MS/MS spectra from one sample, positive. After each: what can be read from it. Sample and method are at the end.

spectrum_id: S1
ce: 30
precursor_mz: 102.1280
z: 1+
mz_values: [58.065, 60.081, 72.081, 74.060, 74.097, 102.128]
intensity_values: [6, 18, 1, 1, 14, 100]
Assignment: Ion formula C6H16N+; adduct and structure open. Likely class: Organonitrogen compounds. It comes off at 6.8 min.
Assigned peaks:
m/z 102.128 C6H16N+ precursor
m/z 74.097 C4H12N+ loss of C2H4
m/z 72.081 C4H10N+ loss of C2H6
m/z 60.081 C3H10N+ loss of C3H6
m/z 58.065 C3H8N+ loss of C3H8

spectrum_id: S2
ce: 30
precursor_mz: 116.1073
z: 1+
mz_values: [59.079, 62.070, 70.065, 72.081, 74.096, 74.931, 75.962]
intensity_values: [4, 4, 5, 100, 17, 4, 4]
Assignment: Ion formula C6H14NO+; adduct and structure open. It comes off at 6.9 min.
Assigned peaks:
m/z 74.096 C4H12N+ loss of C2H2O
m/z 72.081 C4H10N+ loss of C2H4O
m/z 70.065 C4H8N+ loss of C2H6O

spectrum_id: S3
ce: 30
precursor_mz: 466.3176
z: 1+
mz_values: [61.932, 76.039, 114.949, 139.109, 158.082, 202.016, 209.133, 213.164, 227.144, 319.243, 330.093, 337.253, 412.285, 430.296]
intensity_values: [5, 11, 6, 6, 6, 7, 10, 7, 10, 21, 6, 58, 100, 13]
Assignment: C26H43NO6, seen as [M+H]+. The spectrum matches glycocholic acid, CC(CCC(=O)NCC(=O)O)C1CCC2C3C(O)CC4CC(O)CCC4(C)C3CC(O)C12C (MSI level 2). No standard was run, so an isomer is possible. Compound class: Lipids and lipid-like molecules / Steroids and steroid derivatives. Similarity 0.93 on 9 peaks. It comes off at 6.8 min.
Assigned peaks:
m/z 430.296 C26H40NO4+ loss of 2 H2O
m/z 412.285 C26H38NO3+ loss of 3 H2O
m/z 337.253 C24H33O+
m/z 319.243 C24H31+
m/z 227.144 C16H19O+
m/z 213.164 C16H21+
m/z 209.133 C16H17+
m/z 158.082 C7H12NO3+ from *C(C)CCC(=O)NCC(=O)O
m/z 76.039 C2H6NO2+

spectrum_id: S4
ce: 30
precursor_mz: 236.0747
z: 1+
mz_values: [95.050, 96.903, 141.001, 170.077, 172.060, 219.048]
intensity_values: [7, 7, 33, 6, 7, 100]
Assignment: [M+NH4]+ of C12H10O2S: Diphenylsulfone, O=S(=O)(c1ccccc1)c1ccccc1. Likely class: Benzene and substituted derivatives. It comes off at 6.8 min.
Assigned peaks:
m/z 219.048 C12H11O2S+ loss of NH3
m/z 141.001 C6H5O2S+ from *S(=O)(=O)c1ccccc1
m/z 95.050 C6H7O+
Possible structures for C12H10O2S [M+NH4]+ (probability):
Diphenylsulfone, O=S(=O)(c1ccccc1)c1ccccc1, p=0.95
something else, p=0.05

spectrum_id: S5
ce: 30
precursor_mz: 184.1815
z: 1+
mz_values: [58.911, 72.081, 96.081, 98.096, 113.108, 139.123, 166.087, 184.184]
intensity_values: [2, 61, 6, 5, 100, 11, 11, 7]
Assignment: Ion formula C10H22N3+; adduct and structure open. It comes off at 6.8 min.
Assigned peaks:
m/z 139.123 C8H15N2+ loss of C2H7N
m/z 113.108 C6H13N2+ loss of C4H9N
m/z 98.096 C6H12N+ loss of C4H10N2
m/z 96.081 C6H10N+ loss of C4H12N2
m/z 72.081 C4H10N+

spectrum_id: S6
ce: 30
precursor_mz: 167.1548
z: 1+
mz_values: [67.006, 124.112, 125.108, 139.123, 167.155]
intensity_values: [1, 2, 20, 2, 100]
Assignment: Ion formula C10H19N2+; adduct and structure open. It comes off at 6.9 min.
Assigned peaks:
m/z 167.155 C10H19N2+ precursor
m/z 139.123 C8H15N2+ loss of C2H4
m/z 125.108 C7H13N2+ loss of C3H6
m/z 124.112 C8H14N+ loss of C2H5N

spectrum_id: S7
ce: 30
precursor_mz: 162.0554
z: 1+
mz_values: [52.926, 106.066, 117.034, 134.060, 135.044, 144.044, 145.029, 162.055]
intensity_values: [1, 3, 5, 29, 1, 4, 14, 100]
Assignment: Ion formula C9H8NO2+; adduct and structure open. Possibly formed in the source. It comes off at 6.9 min.
Assigned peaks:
m/z 162.055 C9H8NO2+ precursor
m/z 145.029 C9H5O2+ loss of NH3
m/z 144.044 C9H6NO+ loss of H2O
m/z 134.060 C8H8NO+ loss of CO
m/z 117.034 C8H5O+ loss of CH3NO
m/z 106.066 C7H8N+ loss of C2O2

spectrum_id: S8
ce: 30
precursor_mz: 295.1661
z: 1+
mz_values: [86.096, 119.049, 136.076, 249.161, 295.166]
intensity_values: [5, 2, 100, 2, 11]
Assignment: [M+H]+ of C15H22N2O4: H-Tyr-Leu-OH, CC(C)CC(NC(=O)C(N)Cc1ccc(O)cc1)C(=O)O, or an isomer much like it. Likely class: Carboxylic acids and derivatives. It comes off at 6.9 min.
Assigned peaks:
m/z 295.166 C15H23N2O4+ precursor
m/z 136.076 C8H10NO+
m/z 86.096 C5H12N+
Possible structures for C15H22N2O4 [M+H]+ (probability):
H-Tyr-Leu-OH, CC(C)CC(NC(=O)C(N)Cc1ccc(O)cc1)C(=O)O, p=0.40
H-Tyr-Ile-OH, CCC(C)C(NC(=O)C(N)Cc1ccc(O)cc1)C(=O)O, p=0.09
something else, p=0.51

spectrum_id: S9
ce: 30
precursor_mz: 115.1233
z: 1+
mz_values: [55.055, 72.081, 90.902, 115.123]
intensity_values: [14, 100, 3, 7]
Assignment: Ion formula C6H15N2+; adduct and structure open. It comes off at 6.9 min.
Assigned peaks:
m/z 115.123 C6H15N2+ precursor
m/z 72.081 C4H10N+ loss of C2H5N
m/z 55.055 C4H7+ loss of C2H8N2

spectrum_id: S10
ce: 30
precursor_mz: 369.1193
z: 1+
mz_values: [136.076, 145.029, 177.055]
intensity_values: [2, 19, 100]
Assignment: Unassigned. It comes off at 6.9 min.

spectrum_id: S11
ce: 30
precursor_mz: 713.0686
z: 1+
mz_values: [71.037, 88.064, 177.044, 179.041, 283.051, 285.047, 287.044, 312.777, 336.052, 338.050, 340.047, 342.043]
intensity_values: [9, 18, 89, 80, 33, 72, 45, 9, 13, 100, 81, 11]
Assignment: No annotation. It comes off at 6.9 min.

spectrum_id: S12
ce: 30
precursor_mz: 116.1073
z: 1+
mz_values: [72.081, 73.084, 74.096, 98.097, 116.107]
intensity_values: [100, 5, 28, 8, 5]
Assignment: Ion formula C6H14NO+; adduct and structure open. It comes off at 6.8 min.
Assigned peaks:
m/z 116.107 C6H14NO+ precursor
m/z 98.097 C6H12N+ loss of H2O
m/z 74.096 C4H12N+ loss of C2H2O
m/z 72.081 C4H10N+ loss of C2H4O

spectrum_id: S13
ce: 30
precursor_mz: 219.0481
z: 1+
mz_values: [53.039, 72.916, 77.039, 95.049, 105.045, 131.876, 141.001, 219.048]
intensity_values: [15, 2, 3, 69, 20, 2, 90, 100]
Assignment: C12H11O2S+; most likely C12H10O2S as [M+H]+. No structure assigned. Likely class: Benzene and substituted derivatives. It comes off at 6.9 min.
Assigned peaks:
m/z 219.048 C12H11O2S+ precursor
m/z 141.001 C6H5O2S+ loss of C6H6
m/z 95.049 C6H7O+
m/z 53.039 C4H5+
Possible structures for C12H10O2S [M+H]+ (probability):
Diphenylsulfone, O=S(=O)(c1ccccc1)c1ccccc1, p=0.45
something else, p=0.55

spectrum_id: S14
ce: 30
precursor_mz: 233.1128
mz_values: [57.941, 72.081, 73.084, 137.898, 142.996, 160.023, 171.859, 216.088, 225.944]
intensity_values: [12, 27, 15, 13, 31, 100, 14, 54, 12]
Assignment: No annotation. It comes off at 6.8 min.

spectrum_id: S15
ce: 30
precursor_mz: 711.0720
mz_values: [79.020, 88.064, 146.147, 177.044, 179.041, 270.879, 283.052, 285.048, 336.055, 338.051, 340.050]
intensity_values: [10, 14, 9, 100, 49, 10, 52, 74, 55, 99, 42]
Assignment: No annotation. It comes off at 6.9 min.

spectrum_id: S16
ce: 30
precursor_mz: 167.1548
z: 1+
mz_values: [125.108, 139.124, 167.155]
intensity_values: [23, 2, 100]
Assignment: Ion formula C10H19N2+; adduct and structure open. It comes off at 6.8 min.
Assigned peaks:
m/z 167.155 C10H19N2+ precursor
m/z 139.124 C8H15N2+ loss of C2H4
m/z 125.108 C7H13N2+ loss of C3H6

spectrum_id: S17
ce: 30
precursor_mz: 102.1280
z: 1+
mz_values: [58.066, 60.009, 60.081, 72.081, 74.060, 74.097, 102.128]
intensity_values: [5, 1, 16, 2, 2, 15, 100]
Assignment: Ion formula C6H16N+; adduct and structure open. Likely class: Organonitrogen compounds. It comes off at 6.9 min.
Assigned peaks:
m/z 102.128 C6H16N+ precursor
m/z 74.097 C4H12N+ loss of C2H4
m/z 72.081 C4H10N+ loss of C2H6
m/z 60.081 C3H10N+ loss of C3H6
m/z 58.066 C3H8N+ loss of C3H8

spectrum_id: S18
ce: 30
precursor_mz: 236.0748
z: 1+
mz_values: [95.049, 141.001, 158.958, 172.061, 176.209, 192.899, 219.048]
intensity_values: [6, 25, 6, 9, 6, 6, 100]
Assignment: [M+NH4]+ of C12H10O2S: Diphenylsulfone, O=S(=O)(c1ccccc1)c1ccccc1. Likely class: Benzene and substituted derivatives. It comes off at 6.9 min.
Assigned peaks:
m/z 219.048 C12H11O2S+ loss of NH3
m/z 141.001 C6H5O2S+ from *S(=O)(=O)c1ccccc1
m/z 95.049 C6H7O+
Possible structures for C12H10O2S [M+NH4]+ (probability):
Diphenylsulfone, O=S(=O)(c1ccccc1)c1ccccc1, p=0.94
something else, p=0.06

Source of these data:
Sample origin: Homo sapiens
MS platform: Thermo Q Exactive Plus Orbitrap
Study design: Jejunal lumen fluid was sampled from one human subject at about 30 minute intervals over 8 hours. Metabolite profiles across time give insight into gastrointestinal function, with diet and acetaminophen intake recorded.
Material: jejunum lumen supernatant
Method: HILIC, positive mode
Time: time point 9
Sample metadata: factor: Time point 9
Project: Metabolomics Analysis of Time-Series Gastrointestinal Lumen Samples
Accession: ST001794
